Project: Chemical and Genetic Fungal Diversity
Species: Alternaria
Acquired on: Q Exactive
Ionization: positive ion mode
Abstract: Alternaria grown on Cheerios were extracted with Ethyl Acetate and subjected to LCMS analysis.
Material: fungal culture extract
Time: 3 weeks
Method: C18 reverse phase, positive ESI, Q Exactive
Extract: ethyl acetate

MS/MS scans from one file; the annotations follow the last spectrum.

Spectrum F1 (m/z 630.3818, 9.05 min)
{"peaks": {"630.381": [999, "C31H53N5NaO7+ precursor"], "337.273": [108, "C21H37O3+"], "275.200": [133, "C18H27O2+"], "229.195": [48, "C17H25+"], "179.106": [82, "C11H15O2+"], "177.127": [61, "C12H17O+"], "161.096": [44, "C11H13O+"], "159.116": [68, "C12H15+"], "141.091": [131, "C8H13O2+"], "135.117": [53, "C10H15+"], "133.101": [121, "C10H13+"], "121.101": 58, "109.101": [63, "C8H13+"], "107.085": [52, "C8H11+"], "99.080": [107, "C6H11O+"], "95.085": [93, "C7H11+"], "93.070": [71, "C7H9+"], "91.054": [51, "C7H7+"], "81.070": [122, "C6H9+"], "71.085": [95, "C5H11+"], "69.070": [45, "C5H9+"], "67.054": [103, "C5H7+"]}}
Spectrum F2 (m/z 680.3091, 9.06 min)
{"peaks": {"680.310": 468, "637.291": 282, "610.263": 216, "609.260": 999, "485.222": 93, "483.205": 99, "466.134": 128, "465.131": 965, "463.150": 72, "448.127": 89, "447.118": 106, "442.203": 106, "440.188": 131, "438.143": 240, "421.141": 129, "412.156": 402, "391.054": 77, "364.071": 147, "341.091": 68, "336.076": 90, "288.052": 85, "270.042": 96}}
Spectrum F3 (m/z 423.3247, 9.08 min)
{"peaks": {"423.325": [242, "C29H43O2+ precursor"], "231.138": [66, "C15H19O2+ (C14H24 lost)"], "205.122": [183, "C13H17O2+"], "203.179": [51, "C15H23+"], "191.106": [78, "C12H15O2+"], "179.106": [47, "C11H15O2+"], "166.094": 62, "165.091": [999, "C10H13O2+"], "163.148": [51, "C12H19+"], "149.132": [182, "C11H17+"], "149.096": [48, "C10H13O+"], "137.132": [76, "C10H17+"], "135.117": [93, "C10H15+"], "123.117": [130, "C9H15+"], "121.101": 105, "109.101": [190, "C8H13+"], "107.085": [89, "C8H11+"], "95.085": [233, "C7H11+"], "93.070": [77, "C7H9+"], "83.085": [62, "C6H11+"], "81.070": [350, "C6H9+"], "69.070": [126, "C5H9+"]}}

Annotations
F1 (630.3818): Ion C31H53N5NaO7+, likely [M+Na]+ of C31H53N5O7; structure open. Class: Peptidomimetics. This ion alone may not settle the call.
F2 (680.3091): Unassigned.
F3 (423.3247): Composition C29H43O2+; not identified further. Class: Prenol lipids.
Possible structures (probability): Vatiquinone, CC(C)=CCCC(C)=CCCC(C)=CCCC(C)(O)CCC1=C(C)C(=O)C(C)=C(C)C1=O as [M+H-H2O]+: 30% | CC(C)=CCCC(C)=CC=CC(C)=CCCC1(C)CCc2c(C)c(O)c(C)c(C)c2O1 as [M+H]+: 10% | none of these: 60%
